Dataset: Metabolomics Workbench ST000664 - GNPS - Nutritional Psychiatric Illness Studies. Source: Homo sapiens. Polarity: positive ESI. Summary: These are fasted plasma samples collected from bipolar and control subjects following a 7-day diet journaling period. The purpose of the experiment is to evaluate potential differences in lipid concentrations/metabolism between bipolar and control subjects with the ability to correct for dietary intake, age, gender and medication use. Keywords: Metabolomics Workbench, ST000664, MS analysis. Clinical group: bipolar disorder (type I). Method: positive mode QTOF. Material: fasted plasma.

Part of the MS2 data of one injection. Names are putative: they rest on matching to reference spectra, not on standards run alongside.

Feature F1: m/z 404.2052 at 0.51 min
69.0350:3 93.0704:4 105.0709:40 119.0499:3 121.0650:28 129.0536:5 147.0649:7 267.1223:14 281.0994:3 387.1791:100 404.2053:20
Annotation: Likely formula C22H26O6 ([M+NH4]+, ion C22H30NO6+).
Peak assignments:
  105.0709 C8H9+
  121.0650 C8H9O+
  129.0536 C6H9O3+
  147.0649 C6H11O4+
  267.1223 C14H19O5+
  387.1791 C22H27O6+
  404.2053 C22H30NO6+ precursor
Ranked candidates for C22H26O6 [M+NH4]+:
  47% Cc1ccc(C2OC3COC(c4ccc(C)cc4)OC3C(C(O)CO)O2)cc1
  6% Cc1cccc(C2OC3COC(c4cccc(C)c4)OC3C(C(O)CO)O2)c1
  5% Cc1ccccc1C1OC2COC(c3ccccc3C)OC2C(C(O)CO)O1
  4% Cc1ccc(C2OCC(C3OC(c4ccc(C)cc4)OC3C(O)CO)O2)cc1
  38% none of these

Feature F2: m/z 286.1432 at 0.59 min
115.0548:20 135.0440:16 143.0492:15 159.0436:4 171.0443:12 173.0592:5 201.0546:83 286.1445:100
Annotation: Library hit: Piperine; C17H19NO3; [M+H]+; O=C(C=CC=Cc1ccc2c(c1)OCO2)N1CCCCC1.
Peak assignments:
  115.0548 C9H7+
  135.0440 C8H7O2+
  143.0492 C10H7O+
  159.0436 C10H7O2+
  171.0443 C11H7O2+
  173.0592 C11H9O2+ (*C=CC=Cc1ccc2c(c1)OCO2)
  201.0546 C12H9O3+ (*C(=O)C=CC=Cc1ccc2c(c1)OCO2)
  286.1445 C17H20NO3+ precursor

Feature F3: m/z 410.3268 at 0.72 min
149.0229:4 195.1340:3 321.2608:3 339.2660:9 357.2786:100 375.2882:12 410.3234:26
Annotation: ChenoDeoxyCholic acid, CC(CCC(=O)O)C1CCC2C3C(O)CC4CC(O)CCC4(C)C3CCC12C or a close isomer (C24H40O4, [M+NH4]+).
Peak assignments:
  339.2660 C24H35O+
  357.2786 C24H37O2+
  375.2882 C24H39O3+
  410.3234 C24H44NO4+ precursor
Ranked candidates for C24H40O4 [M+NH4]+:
  30% Deoxycholic acid, CC(CCC(=O)O)C1CCC2C3CCC4CC(O)CCC4(C)C3CC(O)C12C
  11% ChenoDeoxyCholic acid, CC(CCC(=O)O)C1CCC2C3C(O)CC4CC(O)CCC4(C)C3CCC12C
  9% Hyodeoxycholic acid, CC(CCC(=O)O)C1CCC2C3CC(O)C4CC(O)CCC4(C)C3CCC12C
  5% 11beta,12beta-Dihydroxy-5beta-cholan-24-oic Acid, CC(CCC(=O)O)C1CCC2C3CCC4CCCCC4(C)C3C(O)C(O)C12C
  5% CC(CCC(=O)O)C1CCC2C3CCC4CC(O)CCC4(C)C3C(O)CC12C
  40% none of these

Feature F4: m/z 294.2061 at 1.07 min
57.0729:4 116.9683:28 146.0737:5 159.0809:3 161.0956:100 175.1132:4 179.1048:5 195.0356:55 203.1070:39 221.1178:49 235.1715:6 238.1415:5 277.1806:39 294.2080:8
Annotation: Ion formula C17H28NO3+; adduct and structure open.
Peak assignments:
  161.0956 C11H13O+
  175.1132 C12H15O+
  221.1178 C13H17O3+
  277.1806 C17H25O3+
  294.2080 C17H28NO3+ precursor

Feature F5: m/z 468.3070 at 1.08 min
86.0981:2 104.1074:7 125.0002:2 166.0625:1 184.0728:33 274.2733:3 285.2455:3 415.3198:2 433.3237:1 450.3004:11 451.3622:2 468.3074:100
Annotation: LPC 14:0, C22H46NO7P, [M+H]+; lysophosphatidylcholine by its class-specific fragments.
Peak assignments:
  104.1074 C5H14NO+
  125.0002 C2H6O4P+
  184.0728 C5H15NO4P+
  274.2733 C16H36NO2+
  450.3004 C22H45NO6P+
  468.3074 C22H47NO7P+ precursor

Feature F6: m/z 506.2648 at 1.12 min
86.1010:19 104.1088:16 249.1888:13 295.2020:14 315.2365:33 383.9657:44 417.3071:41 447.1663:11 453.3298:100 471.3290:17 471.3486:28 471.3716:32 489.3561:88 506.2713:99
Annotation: Not annotated.

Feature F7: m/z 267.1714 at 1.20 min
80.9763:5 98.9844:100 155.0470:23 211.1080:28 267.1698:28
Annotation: Tributyl phosphate, CCCCOP(=O)(OCCCC)OCCCC; C12H27O4P, [M+H]+. No standard was run.
Peak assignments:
  98.9844 H4O4P+
  155.0470 C4H12O4P+
  211.1080 C8H20O4P+ (*OP(=O)(OCCCC)OCCCC)
  267.1698 C12H28O4P+ precursor
Ranked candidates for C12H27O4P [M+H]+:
  92% Tributyl phosphate, CCCCOP(=O)(OCCCC)OCCCC
  8% none of these

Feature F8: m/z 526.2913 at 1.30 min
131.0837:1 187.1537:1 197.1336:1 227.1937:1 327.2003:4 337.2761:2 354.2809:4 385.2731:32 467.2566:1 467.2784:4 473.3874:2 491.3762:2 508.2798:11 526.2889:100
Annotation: [M+H]+ of LPE 22:6, C27H44NO7P (rule-based lipid annotation). The chain is known only by its carbons and double bonds.
Peak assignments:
  327.2003 C24H25N+•
  354.2809 C24H36NO+
  385.2731 C25H37O3+
  467.2784 C25H42NO5P+•
  508.2798 C27H43NO6P+
  526.2889 C27H45NO7P+ precursor
